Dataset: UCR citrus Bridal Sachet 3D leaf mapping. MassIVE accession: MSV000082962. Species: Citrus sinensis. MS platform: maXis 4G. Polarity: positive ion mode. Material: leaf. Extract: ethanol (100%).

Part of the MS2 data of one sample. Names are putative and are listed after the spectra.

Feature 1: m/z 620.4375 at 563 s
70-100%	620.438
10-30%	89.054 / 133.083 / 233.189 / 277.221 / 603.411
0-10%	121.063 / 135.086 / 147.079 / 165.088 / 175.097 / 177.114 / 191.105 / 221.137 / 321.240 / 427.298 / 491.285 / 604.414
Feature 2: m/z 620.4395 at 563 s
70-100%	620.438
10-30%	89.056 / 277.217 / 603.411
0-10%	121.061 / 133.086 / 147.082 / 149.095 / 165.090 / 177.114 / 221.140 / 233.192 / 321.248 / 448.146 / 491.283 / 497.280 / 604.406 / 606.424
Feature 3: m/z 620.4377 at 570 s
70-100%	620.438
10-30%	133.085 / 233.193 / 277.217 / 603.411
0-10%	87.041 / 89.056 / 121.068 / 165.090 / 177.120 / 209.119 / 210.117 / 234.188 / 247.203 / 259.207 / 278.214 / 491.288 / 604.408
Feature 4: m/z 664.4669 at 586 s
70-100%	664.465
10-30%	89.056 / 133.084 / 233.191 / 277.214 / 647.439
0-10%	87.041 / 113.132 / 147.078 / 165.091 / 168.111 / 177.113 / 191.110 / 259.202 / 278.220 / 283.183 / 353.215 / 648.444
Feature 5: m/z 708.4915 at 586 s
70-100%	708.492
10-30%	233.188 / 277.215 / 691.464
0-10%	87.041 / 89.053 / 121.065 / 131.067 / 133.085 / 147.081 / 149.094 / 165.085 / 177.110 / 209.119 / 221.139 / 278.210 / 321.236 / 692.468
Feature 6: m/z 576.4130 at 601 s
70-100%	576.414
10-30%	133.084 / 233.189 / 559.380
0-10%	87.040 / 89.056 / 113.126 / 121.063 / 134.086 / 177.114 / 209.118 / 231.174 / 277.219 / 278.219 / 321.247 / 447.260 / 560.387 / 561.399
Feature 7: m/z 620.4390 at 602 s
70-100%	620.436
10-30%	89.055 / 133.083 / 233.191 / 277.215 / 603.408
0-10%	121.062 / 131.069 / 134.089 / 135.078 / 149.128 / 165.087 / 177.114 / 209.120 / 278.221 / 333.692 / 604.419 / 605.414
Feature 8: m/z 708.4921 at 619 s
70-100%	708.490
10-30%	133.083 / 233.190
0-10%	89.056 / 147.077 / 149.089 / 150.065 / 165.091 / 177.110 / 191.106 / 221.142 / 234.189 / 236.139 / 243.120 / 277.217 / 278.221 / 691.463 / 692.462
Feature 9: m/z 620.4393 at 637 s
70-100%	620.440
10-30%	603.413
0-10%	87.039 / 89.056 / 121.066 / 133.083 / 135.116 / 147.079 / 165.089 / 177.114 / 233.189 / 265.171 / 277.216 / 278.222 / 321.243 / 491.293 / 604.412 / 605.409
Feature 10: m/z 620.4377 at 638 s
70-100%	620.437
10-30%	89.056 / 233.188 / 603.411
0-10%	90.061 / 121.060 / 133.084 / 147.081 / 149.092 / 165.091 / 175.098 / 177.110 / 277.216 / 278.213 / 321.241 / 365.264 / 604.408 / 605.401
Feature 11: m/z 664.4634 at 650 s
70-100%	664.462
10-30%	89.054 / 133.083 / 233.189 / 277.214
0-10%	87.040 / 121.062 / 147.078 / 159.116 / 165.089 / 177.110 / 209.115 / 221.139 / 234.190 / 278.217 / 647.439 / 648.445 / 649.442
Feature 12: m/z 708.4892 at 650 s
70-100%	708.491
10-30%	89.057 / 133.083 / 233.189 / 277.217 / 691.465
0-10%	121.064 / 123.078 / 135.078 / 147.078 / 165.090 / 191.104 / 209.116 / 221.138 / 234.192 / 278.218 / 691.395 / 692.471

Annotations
1 (620.4375): The ion is C32H62NO10+. Class: Benzene and substituted derivatives.
Peak assignments: 147.079 C10H11O+ | 175.097 C8H15O4+ | 191.105 C12H15O2+ | 221.137 C10H21O5+ | 321.240 C20H33O3+ | 491.285 C24H43O10+ | 603.411 C32H59O10+ (loss of NH3) | 620.438 precursor
2 (620.4395): The ion is C32H62NO10+. Class: Benzene and substituted derivatives.
Peak assignments: 149.095 C10H13O+ | 277.217 C18H29O2+ | 491.283 C24H43O10+ | 603.411 C32H59O10+ (loss of NH3) | 604.406 C31H58NO10+ (loss of CH4) | 606.424 C31H60NO10+ (loss of CH2) | 620.438 precursor
3 (620.4377): The ion is C32H62NO10+. Class: Benzene and substituted derivatives. Estimated probability 0.99.
Peak assignments: 247.203 C17H27O+ | 259.207 C18H27O+ | 277.217 C18H29O2+ | 491.288 C24H43O10+ | 603.411 C32H59O10+ (loss of NH3) | 604.408 C31H58NO10+ (loss of CH4) | 620.438 precursor
4 (664.4669): The ion is C34H66NO11+. Class: Benzene and substituted derivatives. Estimated probability 0.99.
Peak assignments: 113.132 C8H17+ | 259.202 C18H27O+ | 277.214 C18H29O2+ | 353.215 C16H33O8+ | 647.439 C34H63O11+ (loss of NH3) | 664.465 precursor
5 (708.4915): The ion is C36H70NO12+.
Peak assignments: 147.081 C10H11O+ | 177.110 C8H17O4+ | 221.139 C10H21O5+ | 277.215 C18H29O2+ | 278.210 C17H28NO2+ | 691.464 C36H67O12+ (loss of NH3) | 708.492 precursor
6 (576.4130): The ion is C30H58NO9+. Estimated probability 0.99.
Peak assignments: 209.118 C12H17O3+ | 231.174 C16H23O+ | 447.260 C22H39O9+ | 559.380 C30H55O9+ (loss of NH3) | 576.414 precursor
7 (620.4390): The ion is C32H62NO10+. Class: Benzene and substituted derivatives.
Peak assignments: 131.069 C6H11O3+ | 277.215 C18H29O2+ | 603.408 C32H59O10+ (loss of NH3) | 620.436 precursor
8 (708.4921): The ion is C36H70NO12+.
Peak assignments: 177.110 C8H17O4+ | 191.106 C12H15O2+ | 243.120 C12H19O5+ | 277.217 C18H29O2+ | 691.463 C36H67O12+ (loss of NH3) | 692.462 C35H66NO12+ (loss of CH4) | 708.490 precursor
9 (620.4393): The ion is C32H62NO10+. Class: Benzene and substituted derivatives.
Peak assignments: 135.116 C10H15+ | 147.079 C10H11O+ | 277.216 C18H29O2+ | 603.413 C32H59O10+ (loss of NH3) | 620.440 precursor
10 (620.4377): The ion is C32H62NO10+. Class: Benzene and substituted derivatives. Estimated probability 0.99.
Peak assignments: 147.081 C10H11O+ | 177.110 C8H17O4+ | 277.216 C18H29O2+ | 278.213 C17H28NO2+ | 321.241 C20H33O3+ | 603.411 C32H59O10+ (loss of NH3) | 604.408 C31H58NO10+ (loss of CH4) | 620.437 precursor
11 (664.4634): C34H66NO11+; most likely C34H62O11 as [M+NH4]+. No structure assigned. Estimated probability 0.93.
Chance of each structure for C34H62O11 [M+NH4]+: 0.15 Oxtoxynol-10, CC(C)(C)CC(C)(C)c1ccc(OCCOCCOCCOCCOCCOCCOCCOCCOCCOCCO)cc1 | 0.08 CCCCCCCCc1ccc(OCCOCCOCCOCCOCCOCCOCCOCCOCCOCCO)cc1 | 0.77 other
Peak assignments: 159.116 C12H15+ | 177.110 C8H17O4+ | 209.115 C12H17O3+ | 277.214 C18H29O2+ | 647.439 C34H63O11+ (loss of NH3) | 664.462 precursor
12 (708.4892): C36H70NO12+; most likely C36H66O12 as [M+NH4]+. No structure assigned.
Chance of each structure for C36H66O12 [M+NH4]+: 0.51 Octoxynol-11, CC(C)(C)CC(C)(C)c1ccc(OCCOCCOCCOCCOCCOCCOCCOCCOCCOCCOCCO)cc1 | 0.11 CCCCCCCCc1ccc(OCCOCCOCCOCCOCCOCCOCCOCCOCCOCCOCCO)cc1 | 0.38 other
Peak assignments: 191.104 C12H15O2+ | 209.116 C12H17O3+ | 221.138 C10H21O5+ | 277.217 C18H29O2+ | 691.465 C36H67O12+ (loss of NH3) | 708.491 precursor
